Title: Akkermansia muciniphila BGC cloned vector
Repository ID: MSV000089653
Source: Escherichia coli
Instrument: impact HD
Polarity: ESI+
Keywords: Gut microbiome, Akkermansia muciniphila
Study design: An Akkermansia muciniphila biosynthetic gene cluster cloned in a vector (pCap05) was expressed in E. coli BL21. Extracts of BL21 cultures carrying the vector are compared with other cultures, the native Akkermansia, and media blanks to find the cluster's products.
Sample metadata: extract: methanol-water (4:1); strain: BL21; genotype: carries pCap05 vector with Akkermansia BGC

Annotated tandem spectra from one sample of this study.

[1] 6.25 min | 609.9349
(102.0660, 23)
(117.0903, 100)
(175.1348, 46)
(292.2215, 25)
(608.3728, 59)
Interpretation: Unknown.

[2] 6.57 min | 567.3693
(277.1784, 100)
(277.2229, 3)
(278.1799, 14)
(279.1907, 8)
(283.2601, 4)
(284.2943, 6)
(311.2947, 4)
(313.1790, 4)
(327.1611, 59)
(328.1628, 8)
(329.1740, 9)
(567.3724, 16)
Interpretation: Not annotated.

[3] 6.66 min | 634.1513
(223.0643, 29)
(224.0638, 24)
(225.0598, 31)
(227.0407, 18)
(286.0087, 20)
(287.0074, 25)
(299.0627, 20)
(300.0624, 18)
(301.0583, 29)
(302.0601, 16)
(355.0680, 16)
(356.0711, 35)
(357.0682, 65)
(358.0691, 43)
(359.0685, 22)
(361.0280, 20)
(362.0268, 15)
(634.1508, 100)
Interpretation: No confident match or formula.

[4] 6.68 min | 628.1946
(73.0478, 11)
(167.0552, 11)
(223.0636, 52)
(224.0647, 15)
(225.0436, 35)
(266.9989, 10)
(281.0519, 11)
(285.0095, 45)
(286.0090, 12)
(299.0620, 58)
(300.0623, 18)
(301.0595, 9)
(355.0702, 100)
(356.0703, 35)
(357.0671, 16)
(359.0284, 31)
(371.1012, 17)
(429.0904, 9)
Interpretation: Unknown.

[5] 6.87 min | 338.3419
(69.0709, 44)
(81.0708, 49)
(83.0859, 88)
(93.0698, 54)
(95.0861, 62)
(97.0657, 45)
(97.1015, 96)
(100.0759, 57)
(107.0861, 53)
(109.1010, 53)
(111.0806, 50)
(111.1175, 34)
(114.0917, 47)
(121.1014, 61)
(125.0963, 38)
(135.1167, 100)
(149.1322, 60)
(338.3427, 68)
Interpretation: The ion is C22H44NO+. Class: Fatty Acyls. (p = 1.00).
Peaks:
  69.0709 = C5H9+
  81.0708 = C6H9+
  83.0859 = C6H11+
  93.0698 = C7H9+
  95.0861 = C7H11+
  97.0657 = C6H9O+
  97.1015 = C7H13+
  100.0759 = C5H10NO+
  107.0861 = C8H11+
  109.1010 = C8H13+
  111.0806 = C7H11O+
  111.1175 = C8H15+
  114.0917 = C6H12NO+
  121.1014 = C9H13+
  125.0963 = C8H13O+
  135.1167 = C10H15+
  149.1322 = C11H17+
  338.3427 = C22H44NO+ (precursor)

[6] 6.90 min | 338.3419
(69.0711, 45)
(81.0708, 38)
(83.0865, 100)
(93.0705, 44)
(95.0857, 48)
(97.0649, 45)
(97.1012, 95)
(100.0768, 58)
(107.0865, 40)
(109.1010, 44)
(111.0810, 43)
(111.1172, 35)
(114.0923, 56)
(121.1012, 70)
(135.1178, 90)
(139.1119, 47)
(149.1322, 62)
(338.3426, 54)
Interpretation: The ion is C22H44NO+. Class: Fatty Acyls. (p = 1.00).
Peaks:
  81.0708 = C6H9+
  83.0865 = C6H11+
  93.0705 = C7H9+
  95.0857 = C7H11+
  97.0649 = C6H9O+
  97.1012 = C7H13+
  100.0768 = C5H10NO+
  107.0865 = C8H11+
  109.1010 = C8H13+
  111.0810 = C7H11O+
  111.1172 = C8H15+
  114.0923 = C6H12NO+
  121.1012 = C9H13+
  135.1178 = C10H15+
  139.1119 = C9H15O+
  149.1322 = C11H17+
  338.3426 = C22H44NO+ (precursor)

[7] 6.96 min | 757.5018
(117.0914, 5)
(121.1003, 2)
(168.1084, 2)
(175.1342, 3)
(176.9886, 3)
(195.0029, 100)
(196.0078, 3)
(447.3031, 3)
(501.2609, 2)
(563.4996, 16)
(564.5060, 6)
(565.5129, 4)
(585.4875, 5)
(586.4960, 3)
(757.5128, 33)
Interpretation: C39H75NaO10P+; most likely C39H75O10P as [M+Na]+. No structure assigned. Class: Glycerophospholipids. (p = 0.95).
Peaks:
  117.0914 = C6H13O2+
  195.0029 = C3H9NaO6P+
  563.4996 = C34H68NaO4+

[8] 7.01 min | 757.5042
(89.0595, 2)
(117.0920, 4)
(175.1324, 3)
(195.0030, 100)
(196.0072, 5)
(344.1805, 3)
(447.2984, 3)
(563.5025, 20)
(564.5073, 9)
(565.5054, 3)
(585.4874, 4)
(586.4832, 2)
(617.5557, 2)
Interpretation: C39H75NaO10P+; most likely C39H75O10P as [M+Na]+. No structure assigned. Class: Glycerophospholipids. (p = 0.98).
Peaks:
  195.0030 = C3H9NaO6P+

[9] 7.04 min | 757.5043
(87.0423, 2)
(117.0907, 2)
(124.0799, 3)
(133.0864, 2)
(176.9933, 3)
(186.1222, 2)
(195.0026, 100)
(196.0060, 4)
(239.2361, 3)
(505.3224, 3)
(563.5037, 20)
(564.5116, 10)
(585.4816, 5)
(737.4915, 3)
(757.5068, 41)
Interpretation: C39H75NaO10P+; most likely C39H75O10P as [M+Na]+. No structure assigned. Class: Glycerophospholipids. (p = 0.95).
Peaks:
  195.0026 = C3H9NaO6P+
  757.5068 = C39H75NaO10P+ (precursor)

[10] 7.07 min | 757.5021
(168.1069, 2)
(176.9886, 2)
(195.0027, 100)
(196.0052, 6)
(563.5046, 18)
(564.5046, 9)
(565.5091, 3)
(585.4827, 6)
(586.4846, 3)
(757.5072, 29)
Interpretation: C39H75NaO10P+; most likely C39H75O10P as [M+Na]+. No structure assigned. Class: Glycerophospholipids. (p = 0.96).
Peaks:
  195.0027 = C3H9NaO6P+
  757.5072 = C39H75NaO10P+ (precursor)

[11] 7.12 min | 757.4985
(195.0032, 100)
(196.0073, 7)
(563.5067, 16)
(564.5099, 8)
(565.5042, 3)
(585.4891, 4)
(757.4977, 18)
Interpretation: C39H75NaO10P+; most likely C39H75O10P as [M+Na]+. No structure assigned. Class: Glycerophospholipids. (p = 0.97).
Peaks:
  195.0032 = C3H9NaO6P+
  563.5067 = C36H67O4+
  757.4977 = C39H75NaO10P+ (precursor)

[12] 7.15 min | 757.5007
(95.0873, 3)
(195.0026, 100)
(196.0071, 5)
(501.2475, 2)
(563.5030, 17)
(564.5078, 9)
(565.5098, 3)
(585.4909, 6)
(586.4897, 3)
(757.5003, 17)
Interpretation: C39H75NaO10P+; most likely C39H75O10P as [M+Na]+. No structure assigned. Class: Glycerophospholipids. (p = 0.97).
Peaks:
  195.0026 = C3H9NaO6P+
  585.4909 = C38H65O4+
  757.5003 = C39H75NaO10P+ (precursor)

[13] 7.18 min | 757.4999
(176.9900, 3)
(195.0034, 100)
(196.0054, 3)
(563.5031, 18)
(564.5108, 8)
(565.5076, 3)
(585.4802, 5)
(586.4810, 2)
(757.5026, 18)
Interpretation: C39H75NaO10P+; most likely C39H75O10P as [M+Na]+. No structure assigned. Class: Glycerophospholipids. (p = 0.96).
Peaks:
  195.0034 = C3H9NaO6P+
  757.5026 = C39H75NaO10P+ (precursor)

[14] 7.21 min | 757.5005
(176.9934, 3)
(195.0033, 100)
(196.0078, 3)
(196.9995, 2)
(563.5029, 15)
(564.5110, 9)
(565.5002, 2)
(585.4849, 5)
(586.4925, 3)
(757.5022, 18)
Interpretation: C39H75NaO10P+; most likely C39H75O10P as [M+Na]+. No structure assigned. Class: Glycerophospholipids. (p = 0.96).
Peaks:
  195.0033 = C3H9NaO6P+
  585.4849 = C36H66NaO4+
  757.5022 = C39H75NaO10P+ (precursor)

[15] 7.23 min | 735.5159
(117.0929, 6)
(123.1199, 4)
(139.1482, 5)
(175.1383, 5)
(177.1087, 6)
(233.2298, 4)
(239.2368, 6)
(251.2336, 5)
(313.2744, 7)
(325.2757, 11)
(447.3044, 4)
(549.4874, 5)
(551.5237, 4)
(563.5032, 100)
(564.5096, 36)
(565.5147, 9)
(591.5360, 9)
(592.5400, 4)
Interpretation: C39H76O10P+; most likely C39H75O10P as [M+H]+. No structure assigned. Class: Glycerophospholipids. (p = 0.95).
Peaks:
  139.1482 = C10H19+
  239.2368 = C16H31O+
  313.2744 = C19H37O3+
  325.2757 = C20H37O3+
  549.4874 = C35H65O4+
  563.5032 = C36H67O4+
  591.5360 = C38H71O4+

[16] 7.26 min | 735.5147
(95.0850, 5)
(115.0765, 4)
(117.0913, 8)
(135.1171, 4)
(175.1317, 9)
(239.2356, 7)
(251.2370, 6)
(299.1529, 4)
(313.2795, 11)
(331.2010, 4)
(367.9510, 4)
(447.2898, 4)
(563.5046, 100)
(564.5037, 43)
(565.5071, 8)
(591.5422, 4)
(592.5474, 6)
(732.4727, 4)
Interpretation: C39H76O10P+; most likely C39H75O10P as [M+H]+. No structure assigned. Class: Glycerophospholipids. (p = 0.95).
Peaks:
  95.0850 = C7H11+
  115.0765 = C6H11O2+
  117.0913 = C6H13O2+
  251.2370 = C17H31O+
  447.2898 = C23H44O6P+
  563.5046 = C36H67O4+

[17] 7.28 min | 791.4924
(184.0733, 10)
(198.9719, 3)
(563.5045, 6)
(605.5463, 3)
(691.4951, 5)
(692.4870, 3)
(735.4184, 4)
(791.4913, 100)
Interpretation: No confident match or formula.

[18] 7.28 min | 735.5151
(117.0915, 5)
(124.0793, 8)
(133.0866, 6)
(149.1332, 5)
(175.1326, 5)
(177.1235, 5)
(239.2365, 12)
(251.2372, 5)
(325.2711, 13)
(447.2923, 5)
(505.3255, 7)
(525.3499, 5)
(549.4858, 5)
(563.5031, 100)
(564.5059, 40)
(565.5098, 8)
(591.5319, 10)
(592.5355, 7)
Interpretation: C39H76O10P+; most likely C39H75O10P as [M+H]+. No structure assigned. Class: Glycerophospholipids. (p = 0.95).
Peaks:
  117.0915 = C6H13O2+
  149.1332 = C11H17+
  175.1326 = C9H19O3+
  239.2365 = C16H31O+
  251.2372 = C17H31O+
  563.5031 = C36H67O4+

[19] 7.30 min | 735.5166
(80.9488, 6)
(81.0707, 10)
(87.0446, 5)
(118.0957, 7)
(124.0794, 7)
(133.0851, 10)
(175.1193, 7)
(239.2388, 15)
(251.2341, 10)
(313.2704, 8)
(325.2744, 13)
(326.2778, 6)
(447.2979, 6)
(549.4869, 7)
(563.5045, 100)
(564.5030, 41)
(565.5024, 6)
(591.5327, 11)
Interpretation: C39H76O10P+; most likely C39H75O10P as [M+H]+. No structure assigned. Class: Glycerophospholipids. (p = 0.95).
Peaks:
  81.0707 = C6H9+
  87.0446 = C4H7O2+
  325.2744 = C20H37O3+
  549.4869 = C35H65O4+
  563.5045 = C36H67O4+

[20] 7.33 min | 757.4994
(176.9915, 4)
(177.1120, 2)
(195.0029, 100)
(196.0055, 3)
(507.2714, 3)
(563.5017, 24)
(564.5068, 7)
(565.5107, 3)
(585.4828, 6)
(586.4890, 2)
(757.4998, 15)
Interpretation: C39H75NaO10P+; most likely C39H75O10P as [M+Na]+. No structure assigned. Class: Glycerophospholipids. (p = 0.98).
Peaks:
  195.0029 = C3H9NaO6P+
  757.4998 = C39H75NaO10P+ (precursor)
